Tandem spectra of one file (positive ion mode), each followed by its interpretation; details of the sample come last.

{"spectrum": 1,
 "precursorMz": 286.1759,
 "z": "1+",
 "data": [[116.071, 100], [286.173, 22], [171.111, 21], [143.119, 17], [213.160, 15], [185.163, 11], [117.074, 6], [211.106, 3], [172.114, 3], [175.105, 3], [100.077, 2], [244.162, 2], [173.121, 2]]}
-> Fragment formulas: 171.111 C8H15N2O2+, 116.071 C5H10NO2+. Likely formula C13H23N3O4 ([M+H]+, ion C13H24N3O4+). Estimated probability 0.98. RT = 51 s.
Candidates for C13H23N3O4 [M+H]+, with the chance of each: Ala-Val-Pro, CC(N)C(=O)NC(C(=O)N1CCCC1C(=O)O)C(C)C: 0.05 | CC(C)CC(N)C(=O)NCC(=O)N1CCCC1C(=O)O: 0.05 | Gly-Leu-Pro, CC(C)CC(NC(=O)CN)C(=O)N1CCCC1C(=O)O: 0.04 | none of these: 0.86

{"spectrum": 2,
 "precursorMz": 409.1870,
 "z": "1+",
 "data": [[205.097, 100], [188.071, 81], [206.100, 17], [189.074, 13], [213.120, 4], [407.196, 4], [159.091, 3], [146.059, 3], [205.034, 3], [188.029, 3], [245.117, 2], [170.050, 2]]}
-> Composition C22H25N4O4+; not identified further. Class: Indoles and derivatives. Estimated probability 0.99. RT = 58 s

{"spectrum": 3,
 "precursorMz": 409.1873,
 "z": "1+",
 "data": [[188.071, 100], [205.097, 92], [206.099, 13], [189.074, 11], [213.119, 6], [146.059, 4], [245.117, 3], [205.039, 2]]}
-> Composition C22H25N4O4+; not identified further. Class: Indoles and derivatives. Estimated probability 0.99. RT = 60 s

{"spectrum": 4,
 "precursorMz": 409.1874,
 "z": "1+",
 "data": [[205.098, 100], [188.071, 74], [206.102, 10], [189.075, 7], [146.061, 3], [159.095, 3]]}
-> Fragment formulas: 205.098 C11H13N2O2+, 188.071 C11H10NO2+. Composition C22H25N4O4+; not identified further. Class: Indoles and derivatives. Estimated probability 0.99. RT = 61 s

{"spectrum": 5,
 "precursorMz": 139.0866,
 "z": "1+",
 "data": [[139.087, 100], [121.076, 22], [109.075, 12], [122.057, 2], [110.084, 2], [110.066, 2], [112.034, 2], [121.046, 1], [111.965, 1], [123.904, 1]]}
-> Likely formula C7H10N2O ([M+H]+, ion C7H11N2O+). Estimated probability 0.90. RT = 65 s.
Candidates for C7H10N2O [M+H]+, with the chance of each: 2-(3-methylpyrazin-2-yl)ethanol, Cc1nccnc1CCO: 0.26 | 2-(6-methylpyrazin-2-yl)ethanol, Cc1cncc(CCO)n1: 0.21 | 2-(5-methylpyrazin-2-yl)ethanol, Cc1cnc(CCO)cn1: 0.05 | 3-(2-methyl-1H-imidazol-5-yl)prop-2-en-1-ol, Cc1ncc(C=CCO)[nH]1: 0.03 | none of these: 0.45

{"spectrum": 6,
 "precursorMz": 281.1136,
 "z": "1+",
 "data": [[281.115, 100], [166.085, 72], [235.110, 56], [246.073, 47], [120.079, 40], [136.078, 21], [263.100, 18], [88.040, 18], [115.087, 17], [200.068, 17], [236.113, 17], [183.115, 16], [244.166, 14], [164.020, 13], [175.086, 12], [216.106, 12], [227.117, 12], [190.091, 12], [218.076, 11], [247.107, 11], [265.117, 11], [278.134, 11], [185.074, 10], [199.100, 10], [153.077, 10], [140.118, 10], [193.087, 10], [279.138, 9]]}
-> [M+H]+ of C13H16N2O5: Asp-Phe, NC(CC(=O)O)C(=O)NC(Cc1ccccc1)C(=O)O, or an isomer much like it. Estimated probability 1.00. RT = 78 s.
Candidates for C13H16N2O5 [M+H]+, with the chance of each: Asp-Phe, NC(CC(=O)O)C(=O)NC(Cc1ccccc1)C(=O)O: 1.00 | none of these: 0.00

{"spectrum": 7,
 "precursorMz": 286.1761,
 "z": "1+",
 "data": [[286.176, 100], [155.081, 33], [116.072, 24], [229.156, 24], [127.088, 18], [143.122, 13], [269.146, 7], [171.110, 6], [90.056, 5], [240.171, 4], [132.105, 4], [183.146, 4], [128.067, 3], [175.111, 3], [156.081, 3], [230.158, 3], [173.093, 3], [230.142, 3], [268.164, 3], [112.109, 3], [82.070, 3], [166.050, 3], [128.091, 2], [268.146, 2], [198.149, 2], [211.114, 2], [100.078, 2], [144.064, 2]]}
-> Likely formula C13H23N3O4 ([M+H]+, ion C13H24N3O4+). Class: Polypeptides. Estimated probability 0.94. RT = 80 s.
Candidates for C13H23N3O4 [M+H]+, with the chance of each: Gly-Pro-Ile, CCC(C)C(NC(=O)C1CCCN1C(=O)CN)C(=O)O: 0.20 | Gly-Pro-Leu, CC(C)CC(NC(=O)C1CCCN1C(=O)CN)C(=O)O: 0.17 | none of these: 0.63

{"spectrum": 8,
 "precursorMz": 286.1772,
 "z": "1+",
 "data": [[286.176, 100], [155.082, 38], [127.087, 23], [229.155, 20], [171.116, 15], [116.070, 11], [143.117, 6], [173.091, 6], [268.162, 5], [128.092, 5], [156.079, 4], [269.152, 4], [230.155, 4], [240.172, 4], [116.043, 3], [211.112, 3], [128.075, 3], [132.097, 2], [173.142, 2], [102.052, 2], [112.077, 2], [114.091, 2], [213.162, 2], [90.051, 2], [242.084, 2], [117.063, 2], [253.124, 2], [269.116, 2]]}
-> Likely formula C13H23N3O4 ([M+H]+, ion C13H24N3O4+). Class: Polypeptides. Estimated probability 0.94. RT = 82 s.
Candidates for C13H23N3O4 [M+H]+, with the chance of each: Gly-Pro-Ile, CCC(C)C(NC(=O)C1CCCN1C(=O)CN)C(=O)O: 0.20 | Gly-Pro-Leu, CC(C)CC(NC(=O)C1CCCN1C(=O)CN)C(=O)O: 0.17 | none of these: 0.63

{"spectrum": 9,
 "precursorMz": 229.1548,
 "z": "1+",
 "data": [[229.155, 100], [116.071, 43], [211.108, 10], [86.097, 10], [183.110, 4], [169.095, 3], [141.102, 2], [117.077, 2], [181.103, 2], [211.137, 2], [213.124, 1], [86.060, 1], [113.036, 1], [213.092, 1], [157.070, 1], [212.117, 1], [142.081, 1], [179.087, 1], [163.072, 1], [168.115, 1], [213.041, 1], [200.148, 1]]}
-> Likely formula C11H20N2O3 ([M+H]+, ion C11H21N2O3+). Class: Carboxylic acids and derivatives. Estimated probability 0.92. RT = 96 s.
Candidates for C11H20N2O3 [M+H]+, with the chance of each: Leucylproline, CC(C)CC(N)C(=O)N1CCCC1C(=O)O: 0.30 | H-Ile-Pro-OH, CCC(C)C(N)C(=O)N1CCCC1C(=O)O: 0.15 | none of these: 0.55

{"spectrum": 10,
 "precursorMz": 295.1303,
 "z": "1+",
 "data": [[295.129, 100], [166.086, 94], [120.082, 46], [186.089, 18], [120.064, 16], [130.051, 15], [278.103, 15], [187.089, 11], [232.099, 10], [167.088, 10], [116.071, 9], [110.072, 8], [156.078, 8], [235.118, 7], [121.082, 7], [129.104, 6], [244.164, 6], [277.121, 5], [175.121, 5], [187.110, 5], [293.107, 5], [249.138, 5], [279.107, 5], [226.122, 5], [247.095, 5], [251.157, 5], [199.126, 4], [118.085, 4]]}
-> Fragments: 278.103 C14H16NO5+, 186.089 C12H12NO+, 166.086 C9H12NO2+, 130.051 C5H8NO3+, 120.082 C8H10N+, 120.064 C4H10NO3+. [M+H]+ of C14H18N2O5: Glutamylphenylalanine, NC(CCC(=O)NC(Cc1ccccc1)C(=O)O)C(=O)O. Class: Carboxylic acids and derivatives. Estimated probability 1.00. RT = 112 s.
Candidates for C14H18N2O5 [M+H]+, with the chance of each: Glutamylphenylalanine, NC(CCC(=O)NC(Cc1ccccc1)C(=O)O)C(=O)O: 1.00 | none of these: 0.00

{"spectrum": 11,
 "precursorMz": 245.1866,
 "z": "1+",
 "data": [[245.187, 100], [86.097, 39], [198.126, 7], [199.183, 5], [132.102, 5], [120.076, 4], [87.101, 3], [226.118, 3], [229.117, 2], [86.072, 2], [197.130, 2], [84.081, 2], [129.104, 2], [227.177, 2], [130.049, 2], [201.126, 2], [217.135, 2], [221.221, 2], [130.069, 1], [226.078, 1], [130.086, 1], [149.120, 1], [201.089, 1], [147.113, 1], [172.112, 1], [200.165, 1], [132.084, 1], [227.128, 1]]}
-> Likely formula C12H24N2O3 ([M+H]+, ion C12H25N2O3+). Class: Carboxylic acids and derivatives. Estimated probability 0.90. RT = 129 s.
Candidates for C12H24N2O3 [M+H]+, with the chance of each: Leucylleucine, CC(C)CC(N)C(=O)NC(CC(C)C)C(=O)O: 0.21 | H-Leu-Ile-OH, CCC(C)C(NC(=O)C(N)CC(C)C)C(=O)O: 0.08 | 2-(2-aminohexanoylamino)-4-methylpentanoic acid, CCCCC(N)C(=O)NC(CC(C)C)C(=O)O: 0.04 | none of these: 0.67

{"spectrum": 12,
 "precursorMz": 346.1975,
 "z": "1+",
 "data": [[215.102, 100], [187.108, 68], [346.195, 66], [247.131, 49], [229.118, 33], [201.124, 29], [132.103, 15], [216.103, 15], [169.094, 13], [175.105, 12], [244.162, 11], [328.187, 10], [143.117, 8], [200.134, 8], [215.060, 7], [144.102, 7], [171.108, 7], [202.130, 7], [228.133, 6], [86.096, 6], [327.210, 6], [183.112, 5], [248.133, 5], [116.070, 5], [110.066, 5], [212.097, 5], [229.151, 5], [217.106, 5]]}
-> Likely formula C15H27N3O6 ([M+H]+, ion C15H28N3O6+). Class: Polypeptides. Estimated probability 0.92. RT = 136 s

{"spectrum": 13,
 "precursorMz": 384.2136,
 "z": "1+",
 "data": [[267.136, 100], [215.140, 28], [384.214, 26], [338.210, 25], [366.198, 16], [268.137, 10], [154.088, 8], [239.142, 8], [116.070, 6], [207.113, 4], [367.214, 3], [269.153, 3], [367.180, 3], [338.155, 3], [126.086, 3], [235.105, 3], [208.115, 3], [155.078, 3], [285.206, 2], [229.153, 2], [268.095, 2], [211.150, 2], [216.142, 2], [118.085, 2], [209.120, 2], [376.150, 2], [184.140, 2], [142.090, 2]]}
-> Likely formula C18H29N3O6 ([M+H]+, ion C18H30N3O6+). Estimated probability 0.93. RT = 218 s

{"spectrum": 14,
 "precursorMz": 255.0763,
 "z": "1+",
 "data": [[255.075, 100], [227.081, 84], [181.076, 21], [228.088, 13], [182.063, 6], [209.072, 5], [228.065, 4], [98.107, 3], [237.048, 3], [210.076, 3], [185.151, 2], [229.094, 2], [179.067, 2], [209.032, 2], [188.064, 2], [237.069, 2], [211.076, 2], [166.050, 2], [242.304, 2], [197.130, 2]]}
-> Fragments: 227.081 C13H11N2O2+, 181.076 C12H9N2+. Likely formula C14H10N2O3 ([M+H]+, ion C14H11N2O3+). Estimated probability 0.95. RT = 244 s.
Candidates for C14H10N2O3 [M+H]+, with the chance of each: 9H-Pyrido(3,4-b)indole-3-carboxylic acid, 1-acetyl-, CC(=O)c1nc(C(=O)O)cc2c1[nH]c1ccccc12: 0.15 | O=C(O)c1cc2c([nH]c3ccccc32)c(C=CO)n1 (in silico): 0.10 | none of these: 0.75

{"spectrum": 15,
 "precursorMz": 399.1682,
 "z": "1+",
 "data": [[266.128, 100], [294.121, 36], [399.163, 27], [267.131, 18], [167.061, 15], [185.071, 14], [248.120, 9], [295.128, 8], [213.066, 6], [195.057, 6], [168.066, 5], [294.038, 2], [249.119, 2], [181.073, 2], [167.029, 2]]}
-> Likely formula C20H22N4O5 ([M+H]+, ion C20H23N4O5+). Estimated probability 0.94. RT = 258 s.
Candidates for C20H22N4O5 [M+H]+, with the chance of each: CC(C)C(NC(=O)c1cc2c(cn1)[nH]c1ccccc12)C(=O)NC(CO)C(=O)O (in silico): 0.22 | none of these: 0.78

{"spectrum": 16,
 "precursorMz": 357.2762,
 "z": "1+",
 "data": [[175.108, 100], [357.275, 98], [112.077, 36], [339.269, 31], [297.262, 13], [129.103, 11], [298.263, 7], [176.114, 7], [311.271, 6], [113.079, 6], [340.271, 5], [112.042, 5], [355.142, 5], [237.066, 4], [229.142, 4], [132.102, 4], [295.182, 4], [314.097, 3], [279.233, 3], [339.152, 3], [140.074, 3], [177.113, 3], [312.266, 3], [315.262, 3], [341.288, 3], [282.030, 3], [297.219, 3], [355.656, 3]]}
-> Likely formula C19H36N2O4 ([M+H]+, ion C19H37N2O4+). Class: Carboxylic acids and derivatives. Estimated probability 0.93. RT = 307 s.
Candidates for C19H36N2O4 [M+H]+, with the chance of each: CCCCCCCCCCCC(=O)NC(CCCNC(C)=O)C(=O)O (in silico): 0.09 | CCCCCCCCCCCC(=O)NCCCC(NC(C)=O)C(=O)O (in silico): 0.09 | none of these: 0.82

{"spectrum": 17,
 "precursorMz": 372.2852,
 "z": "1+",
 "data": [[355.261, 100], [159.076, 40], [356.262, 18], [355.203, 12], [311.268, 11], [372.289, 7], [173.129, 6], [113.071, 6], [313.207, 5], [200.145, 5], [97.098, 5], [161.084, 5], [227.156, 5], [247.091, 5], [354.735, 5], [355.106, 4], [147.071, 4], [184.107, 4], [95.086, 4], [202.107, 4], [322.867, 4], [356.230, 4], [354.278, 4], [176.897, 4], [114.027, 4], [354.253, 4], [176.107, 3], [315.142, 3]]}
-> Fragments: 355.261 C19H35N2O4+, 311.268 C18H35N2O2+, 159.076 C6H11N2O3+. Likely formula C19H37N3O4 ([M+H]+, ion C19H38N3O4+). Class: Carboxylic acids and derivatives. Estimated probability 0.93. RT = 311 s

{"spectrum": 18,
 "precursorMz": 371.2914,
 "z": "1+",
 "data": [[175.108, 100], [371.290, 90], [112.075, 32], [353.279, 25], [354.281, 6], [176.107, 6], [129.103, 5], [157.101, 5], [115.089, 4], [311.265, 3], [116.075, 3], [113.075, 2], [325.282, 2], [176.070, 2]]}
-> Likely formula C20H38N2O4 ([M+H]+, ion C20H39N2O4+). Class: Carboxylic acids and derivatives. Estimated probability 0.97. RT = 321 s.
Candidates for C20H38N2O4 [M+H]+, with the chance of each: CCCCCCCCCCCCC(=O)NC(CCCNC(C)=O)C(=O)O (in silico): 0.15 | CCCCCCCCCCCCC(=O)NCCCC(NC(C)=O)C(=O)O (in silico): 0.07 | none of these: 0.78

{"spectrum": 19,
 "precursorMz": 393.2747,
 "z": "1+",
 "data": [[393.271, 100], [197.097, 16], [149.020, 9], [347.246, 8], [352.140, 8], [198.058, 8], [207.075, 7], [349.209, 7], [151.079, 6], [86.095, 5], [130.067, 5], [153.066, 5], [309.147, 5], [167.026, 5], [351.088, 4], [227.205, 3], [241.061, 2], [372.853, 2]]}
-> Likely formula C20H38N2O4 ([M+Na]+, ion C20H38N2NaO4+). Class: Carboxylic acids and derivatives. Another ion of the same compound would help confirm this. Estimated probability 0.90. RT = 322 s

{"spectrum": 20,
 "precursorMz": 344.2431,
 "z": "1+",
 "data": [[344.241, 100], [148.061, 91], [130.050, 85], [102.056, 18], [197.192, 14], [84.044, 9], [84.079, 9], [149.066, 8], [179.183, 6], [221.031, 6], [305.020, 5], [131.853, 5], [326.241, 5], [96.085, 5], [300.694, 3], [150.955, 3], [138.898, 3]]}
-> Likely formula C18H33NO5 ([M+H]+, ion C18H34NO5+). Class: Carboxylic acids and derivatives. Estimated probability 0.96. RT = 326 s

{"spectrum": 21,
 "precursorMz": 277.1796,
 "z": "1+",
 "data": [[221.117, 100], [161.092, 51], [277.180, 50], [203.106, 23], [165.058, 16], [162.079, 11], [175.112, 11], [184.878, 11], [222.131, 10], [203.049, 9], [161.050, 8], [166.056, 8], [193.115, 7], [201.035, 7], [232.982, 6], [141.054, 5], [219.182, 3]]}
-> Composition C17H25O3+; not identified further. Estimated probability 0.96. RT = 360 s

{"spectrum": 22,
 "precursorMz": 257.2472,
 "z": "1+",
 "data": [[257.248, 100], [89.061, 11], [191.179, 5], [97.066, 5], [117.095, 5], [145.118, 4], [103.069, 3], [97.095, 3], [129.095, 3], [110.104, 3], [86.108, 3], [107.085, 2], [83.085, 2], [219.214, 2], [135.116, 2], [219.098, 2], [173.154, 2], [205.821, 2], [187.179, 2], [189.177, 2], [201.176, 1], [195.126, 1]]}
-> Likely formula C16H32O2 ([M+H]+, ion C16H33O2+). Estimated probability 0.91. RT = 459 s.
Candidates for C16H32O2 [M+H]+, with the chance of each: Methyl pentadecanoate, CCCCCCCCCCCCCCC(=O)OC: 0.36 | Palmitic acid, CCCCCCCCCCCCCCCC(=O)O: 0.05 | Dodecyl butyrate, CCCCCCCCCCCCOC(=O)CCC: 0.05 | none of these: 0.54

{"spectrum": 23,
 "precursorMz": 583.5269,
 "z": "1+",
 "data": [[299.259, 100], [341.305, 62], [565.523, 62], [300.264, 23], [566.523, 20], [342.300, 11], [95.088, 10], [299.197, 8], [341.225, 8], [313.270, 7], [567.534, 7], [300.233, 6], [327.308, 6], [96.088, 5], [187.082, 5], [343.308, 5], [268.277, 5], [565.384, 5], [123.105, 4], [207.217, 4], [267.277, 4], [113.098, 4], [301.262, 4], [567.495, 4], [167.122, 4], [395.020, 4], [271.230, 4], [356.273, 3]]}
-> Ion formula probably C36H71O5+. RT = 576 s

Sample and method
Source: Staphylococcus epidermidis
Instrument: maXis
Study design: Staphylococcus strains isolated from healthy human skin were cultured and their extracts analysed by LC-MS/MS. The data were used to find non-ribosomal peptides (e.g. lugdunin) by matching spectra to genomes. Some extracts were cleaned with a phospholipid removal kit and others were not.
Extract: methanol
Material: bacterial culture supernatant extract
Medium: Tryptic Soy Broth
Setting: healthy human skin isolate
Project: Staphylococcus healthy skin isolates
